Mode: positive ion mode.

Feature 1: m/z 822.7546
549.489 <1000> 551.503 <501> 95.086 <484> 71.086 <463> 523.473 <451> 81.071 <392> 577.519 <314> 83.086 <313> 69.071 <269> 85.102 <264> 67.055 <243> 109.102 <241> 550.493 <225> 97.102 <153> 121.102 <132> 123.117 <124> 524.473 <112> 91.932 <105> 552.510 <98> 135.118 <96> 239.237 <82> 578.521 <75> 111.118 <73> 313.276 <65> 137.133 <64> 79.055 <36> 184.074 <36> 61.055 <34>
Peaks explained: 551.503 C35H67O4+, 549.489 C35H65O4+. [M+NH4]+ of TG 48:1, C51H96O6 (rule-based lipid annotation). tR 16.6 min.

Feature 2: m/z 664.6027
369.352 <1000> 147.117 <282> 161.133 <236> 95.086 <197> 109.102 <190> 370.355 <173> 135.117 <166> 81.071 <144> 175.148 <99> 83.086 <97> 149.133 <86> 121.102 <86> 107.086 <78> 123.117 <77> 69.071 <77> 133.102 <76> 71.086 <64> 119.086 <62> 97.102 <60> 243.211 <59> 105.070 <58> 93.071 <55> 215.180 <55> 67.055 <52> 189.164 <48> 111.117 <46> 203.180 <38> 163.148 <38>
Assigned ions: 369.352 C27H45+, 161.133 C12H17+, 147.117 C11H15+, 95.086 C7H11+. CE 18:3, C45H74O2, [M+NH4]+; cholesteryl ester by its class-specific fragments. tR 16.6 min.

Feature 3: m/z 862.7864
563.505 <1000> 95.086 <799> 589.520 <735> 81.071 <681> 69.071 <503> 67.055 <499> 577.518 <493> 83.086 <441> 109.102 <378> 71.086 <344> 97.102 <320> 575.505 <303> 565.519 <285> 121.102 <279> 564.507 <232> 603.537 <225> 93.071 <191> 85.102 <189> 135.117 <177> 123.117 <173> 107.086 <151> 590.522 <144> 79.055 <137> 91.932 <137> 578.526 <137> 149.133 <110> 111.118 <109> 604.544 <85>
Peaks explained: 589.520 C38H69O4+, 563.505 C36H67O4+, 95.086 C7H11+. triacylglycerol; TG 51:2; C54H100O6; [M+NH4]+. tR 16.6 min.

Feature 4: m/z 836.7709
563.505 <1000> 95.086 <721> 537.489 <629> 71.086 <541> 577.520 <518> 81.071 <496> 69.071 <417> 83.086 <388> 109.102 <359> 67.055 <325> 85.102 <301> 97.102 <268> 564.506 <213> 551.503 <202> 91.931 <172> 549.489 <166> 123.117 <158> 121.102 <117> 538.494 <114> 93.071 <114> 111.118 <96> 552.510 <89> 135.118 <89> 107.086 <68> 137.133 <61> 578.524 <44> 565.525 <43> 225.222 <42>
Fragments: 563.505 C36H67O4+, 537.489 C34H65O4+, 95.086 C7H11+. Level 3: TG 49:1 | C52H98O6 | [M+NH4]+. tR 16.6 min.

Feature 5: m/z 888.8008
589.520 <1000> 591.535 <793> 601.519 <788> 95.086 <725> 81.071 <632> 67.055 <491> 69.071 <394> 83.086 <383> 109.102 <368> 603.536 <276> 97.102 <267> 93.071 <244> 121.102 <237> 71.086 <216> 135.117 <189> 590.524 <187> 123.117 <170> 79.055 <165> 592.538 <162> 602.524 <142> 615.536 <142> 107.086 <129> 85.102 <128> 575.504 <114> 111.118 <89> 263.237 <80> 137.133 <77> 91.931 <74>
Fragments: 601.519 C39H69O4+, 591.535 C38H71O4+, 589.520 C38H69O4+. triacylglycerol; TG 53:3; C56H102O6; [M+NH4]+. tR 16.7 min.

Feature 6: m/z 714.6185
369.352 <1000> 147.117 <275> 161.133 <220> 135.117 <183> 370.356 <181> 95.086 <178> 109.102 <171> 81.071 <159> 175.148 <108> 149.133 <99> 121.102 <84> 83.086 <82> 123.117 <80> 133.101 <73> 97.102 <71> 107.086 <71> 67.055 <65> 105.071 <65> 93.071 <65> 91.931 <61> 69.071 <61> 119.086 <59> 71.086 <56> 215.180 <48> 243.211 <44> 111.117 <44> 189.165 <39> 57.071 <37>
Peaks explained: 369.352 C27H45+, 161.133 C12H17+, 147.117 C11H15+, 135.117 C10H15+. CE 22:6, C49H76O2, [M+NH4]+; cholesteryl ester by its class-specific fragments. tR 16.7 min.

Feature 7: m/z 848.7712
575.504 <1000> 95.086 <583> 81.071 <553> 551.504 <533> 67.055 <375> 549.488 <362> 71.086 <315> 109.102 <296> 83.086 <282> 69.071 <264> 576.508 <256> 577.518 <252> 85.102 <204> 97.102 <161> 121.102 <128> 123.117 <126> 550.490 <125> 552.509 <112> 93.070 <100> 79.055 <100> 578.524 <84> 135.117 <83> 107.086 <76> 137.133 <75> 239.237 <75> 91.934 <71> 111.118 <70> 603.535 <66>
Peaks explained: 575.504 C37H67O4+, 551.504 C35H67O4+, 95.086 C7H11+, 81.071 C6H9+. Lipid: TG 50:2 (C53H98O6, [M+NH4]+). Sum composition; the individual chains are not resolved. tR 16.7 min.

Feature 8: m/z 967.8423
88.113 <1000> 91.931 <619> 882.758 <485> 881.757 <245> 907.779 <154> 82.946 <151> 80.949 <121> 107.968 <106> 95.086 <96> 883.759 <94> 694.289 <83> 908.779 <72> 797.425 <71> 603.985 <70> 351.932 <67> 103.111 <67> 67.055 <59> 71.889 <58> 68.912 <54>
The ion is C61H111N2O6+. Another ion of the same compound would help confirm this. Confidence 0.90. tR 16.7 min.

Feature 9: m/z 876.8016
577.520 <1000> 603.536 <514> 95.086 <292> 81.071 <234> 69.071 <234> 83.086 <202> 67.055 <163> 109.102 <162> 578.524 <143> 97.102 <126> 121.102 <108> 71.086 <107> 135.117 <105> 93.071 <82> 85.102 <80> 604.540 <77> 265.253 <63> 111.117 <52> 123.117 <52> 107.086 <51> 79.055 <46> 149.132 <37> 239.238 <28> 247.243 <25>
Main product ions: 603.536 C39H71O4+, 577.520 C37H69O4+, 95.086 C7H11+, 81.071 C6H9+. triacylglycerol; TG 52:2; C55H102O6; [M+NH4]+. tR 16.7 min.

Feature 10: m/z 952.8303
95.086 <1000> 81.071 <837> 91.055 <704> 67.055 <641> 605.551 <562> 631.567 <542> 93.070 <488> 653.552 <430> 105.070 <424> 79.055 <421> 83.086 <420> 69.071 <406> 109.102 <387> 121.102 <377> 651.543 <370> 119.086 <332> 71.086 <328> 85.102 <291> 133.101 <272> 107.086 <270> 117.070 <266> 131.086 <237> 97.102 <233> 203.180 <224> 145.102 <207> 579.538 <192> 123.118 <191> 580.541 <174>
Fragments: 631.567 C41H75O4+, 605.551 C39H73O4+, 95.086 C7H11+, 91.055 C7H7+, 81.071 C6H9+, 67.055 C5H7+. The ion is C61H110NO6+. Class: Glycerolipids. Confidence 1.00. tR 16.7 min.

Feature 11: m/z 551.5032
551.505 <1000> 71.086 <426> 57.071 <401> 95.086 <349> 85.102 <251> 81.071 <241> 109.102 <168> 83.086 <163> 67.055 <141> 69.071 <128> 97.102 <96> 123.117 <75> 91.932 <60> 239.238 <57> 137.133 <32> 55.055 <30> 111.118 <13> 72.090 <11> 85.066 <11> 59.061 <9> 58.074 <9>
Fragments: 95.086 C7H11+, 71.086 C5H11+, 57.071 C4H9+. The ion is C35H67O4+. Class: Glycerolipids. Confidence 1.00. tR 16.7 min.

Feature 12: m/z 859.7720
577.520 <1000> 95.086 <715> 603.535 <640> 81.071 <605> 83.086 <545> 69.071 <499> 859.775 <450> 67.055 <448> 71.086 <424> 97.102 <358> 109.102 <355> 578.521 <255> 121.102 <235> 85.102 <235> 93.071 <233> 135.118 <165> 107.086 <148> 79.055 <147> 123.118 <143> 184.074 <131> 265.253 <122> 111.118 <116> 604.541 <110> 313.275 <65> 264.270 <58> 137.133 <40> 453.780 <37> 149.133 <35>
Fragments: 603.535 C39H71O4+, 577.520 C37H69O4+, 95.086 C7H11+, 81.071 C6H9+. C55H103O6+; most likely C55H102O6 as [M+H]+. No structure assigned. Class: Glycerolipids. Confidence 0.99. tR 16.7 min.

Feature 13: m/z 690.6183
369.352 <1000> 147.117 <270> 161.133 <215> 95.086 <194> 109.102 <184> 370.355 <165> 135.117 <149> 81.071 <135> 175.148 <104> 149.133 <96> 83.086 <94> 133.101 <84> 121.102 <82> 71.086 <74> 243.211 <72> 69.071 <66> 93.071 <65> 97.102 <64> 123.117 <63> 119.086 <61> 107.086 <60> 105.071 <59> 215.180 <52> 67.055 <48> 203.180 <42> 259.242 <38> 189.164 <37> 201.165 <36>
Fragment formulas: 369.352 C27H45+, 161.133 C12H17+, 147.117 C11H15+, 135.117 C10H15+, 109.102 C8H13+, 95.086 C7H11+. Lipid: CE 20:4 (C47H76O2, [M+NH4]+). tR 16.8 min.

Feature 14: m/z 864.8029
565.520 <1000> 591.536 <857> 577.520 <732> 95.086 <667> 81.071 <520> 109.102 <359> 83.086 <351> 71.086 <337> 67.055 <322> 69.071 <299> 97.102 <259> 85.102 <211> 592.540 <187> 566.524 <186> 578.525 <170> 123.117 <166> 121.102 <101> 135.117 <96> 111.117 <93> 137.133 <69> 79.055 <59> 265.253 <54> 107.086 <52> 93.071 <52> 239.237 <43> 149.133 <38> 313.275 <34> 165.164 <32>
Fragment formulas: 591.536 C38H71O4+, 577.520 C37H69O4+, 565.520 C36H69O4+, 109.102 C8H13+, 95.086 C7H11+, 81.071 C6H9+. [M+NH4]+ of TG 51:1, C54H102O6 (rule-based lipid annotation). tR 16.8 min.

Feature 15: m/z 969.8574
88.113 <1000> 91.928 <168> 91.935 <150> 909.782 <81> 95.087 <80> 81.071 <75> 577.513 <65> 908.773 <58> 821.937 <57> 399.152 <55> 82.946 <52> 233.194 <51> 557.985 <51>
The ion is C61H113N2O6+. Another ion of the same compound would help confirm this. Confidence 0.93. tR 16.9 min.

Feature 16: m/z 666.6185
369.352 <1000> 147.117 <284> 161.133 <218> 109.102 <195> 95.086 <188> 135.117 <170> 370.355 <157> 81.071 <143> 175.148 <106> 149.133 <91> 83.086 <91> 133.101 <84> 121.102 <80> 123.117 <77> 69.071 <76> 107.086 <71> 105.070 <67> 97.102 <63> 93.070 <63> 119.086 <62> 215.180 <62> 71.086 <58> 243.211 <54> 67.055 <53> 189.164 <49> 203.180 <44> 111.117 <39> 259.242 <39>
Fragment formulas: 369.352 C27H45+, 147.117 C11H15+. Lipid: CE 18:2 (C45H76O2, [M+NH4]+). The chain is known only by its carbons and double bonds. tR 16.9 min.

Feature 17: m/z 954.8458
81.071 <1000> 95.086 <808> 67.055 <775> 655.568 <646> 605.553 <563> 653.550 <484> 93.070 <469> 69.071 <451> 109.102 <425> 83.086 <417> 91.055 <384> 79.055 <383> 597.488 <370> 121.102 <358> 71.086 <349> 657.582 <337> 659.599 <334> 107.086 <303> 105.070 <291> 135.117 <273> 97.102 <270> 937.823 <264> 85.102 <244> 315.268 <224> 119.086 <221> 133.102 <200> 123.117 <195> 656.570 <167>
Fragment formulas: 655.568 C43H75O4+, 653.550 C43H73O4+, 605.553 C39H73O4+, 95.086 C7H11+, 81.071 C6H9+, 67.055 C5H7+. [M+NH4]+ of TG 58:5, C61H108O6 (rule-based lipid annotation). tR 16.9 min.

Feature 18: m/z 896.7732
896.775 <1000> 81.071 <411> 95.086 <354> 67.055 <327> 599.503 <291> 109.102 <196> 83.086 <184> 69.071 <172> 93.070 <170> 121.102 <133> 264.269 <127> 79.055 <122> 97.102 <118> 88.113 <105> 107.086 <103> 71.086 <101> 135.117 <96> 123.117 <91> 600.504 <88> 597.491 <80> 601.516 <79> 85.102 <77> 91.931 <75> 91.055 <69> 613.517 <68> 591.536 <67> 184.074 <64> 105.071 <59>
Peaks explained: 95.086 C7H11+, 81.071 C6H9+. The ion is C57H102NO6+. Confidence 0.99. tR 16.9 min.

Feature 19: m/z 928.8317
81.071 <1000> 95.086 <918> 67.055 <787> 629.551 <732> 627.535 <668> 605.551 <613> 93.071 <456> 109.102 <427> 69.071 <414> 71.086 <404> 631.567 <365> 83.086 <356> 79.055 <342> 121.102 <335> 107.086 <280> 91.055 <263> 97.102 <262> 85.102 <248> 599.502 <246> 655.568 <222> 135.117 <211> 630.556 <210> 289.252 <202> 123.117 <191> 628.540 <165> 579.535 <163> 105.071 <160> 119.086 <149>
Fragment formulas: 629.551 C41H73O4+, 95.086 C7H11+, 81.071 C6H9+, 67.055 C5H7+. Lipid: TG 56:4 (C59H106O6, [M+NH4]+). Sum composition; the individual chains are not resolved. tR 16.9 min.

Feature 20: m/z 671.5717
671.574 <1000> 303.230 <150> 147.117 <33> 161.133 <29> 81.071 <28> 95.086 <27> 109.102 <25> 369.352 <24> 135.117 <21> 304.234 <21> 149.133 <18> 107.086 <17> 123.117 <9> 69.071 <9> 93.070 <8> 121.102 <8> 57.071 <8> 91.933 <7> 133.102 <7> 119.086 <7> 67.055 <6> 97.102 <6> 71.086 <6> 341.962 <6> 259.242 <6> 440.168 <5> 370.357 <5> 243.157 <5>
C45H76NaO2+; most likely C45H76O2 as [M+Na]+. No structure assigned. Class: Steroids and steroid derivatives. Confidence 0.98. tR 16.9 min.

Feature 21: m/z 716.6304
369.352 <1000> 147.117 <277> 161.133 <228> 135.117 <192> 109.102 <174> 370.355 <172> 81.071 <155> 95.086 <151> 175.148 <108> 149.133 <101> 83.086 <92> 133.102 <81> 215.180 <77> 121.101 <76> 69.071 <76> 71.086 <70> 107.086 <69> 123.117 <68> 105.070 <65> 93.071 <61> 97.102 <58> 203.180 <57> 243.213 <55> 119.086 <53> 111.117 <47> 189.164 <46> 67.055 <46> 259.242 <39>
Fragment formulas: 369.352 C27H45+, 161.133 C12H17+, 147.117 C11H15+. Level 3: CE 22:5 | C49H78O2 | [M+NH4]+. tR 16.9 min.

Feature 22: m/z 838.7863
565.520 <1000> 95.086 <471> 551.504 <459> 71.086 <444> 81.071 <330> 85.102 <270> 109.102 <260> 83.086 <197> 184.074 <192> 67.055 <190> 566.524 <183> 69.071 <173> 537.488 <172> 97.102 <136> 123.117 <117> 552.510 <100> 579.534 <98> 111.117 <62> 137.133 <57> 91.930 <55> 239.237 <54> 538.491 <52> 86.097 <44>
Fragments: 565.520 C36H69O4+, 95.086 C7H11+. Level 3: TG 49:0 | C52H100O6 | [M+NH4]+. tR 16.9 min.

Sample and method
Organism: Homo sapiens
MS platform: Q-Exactive
Study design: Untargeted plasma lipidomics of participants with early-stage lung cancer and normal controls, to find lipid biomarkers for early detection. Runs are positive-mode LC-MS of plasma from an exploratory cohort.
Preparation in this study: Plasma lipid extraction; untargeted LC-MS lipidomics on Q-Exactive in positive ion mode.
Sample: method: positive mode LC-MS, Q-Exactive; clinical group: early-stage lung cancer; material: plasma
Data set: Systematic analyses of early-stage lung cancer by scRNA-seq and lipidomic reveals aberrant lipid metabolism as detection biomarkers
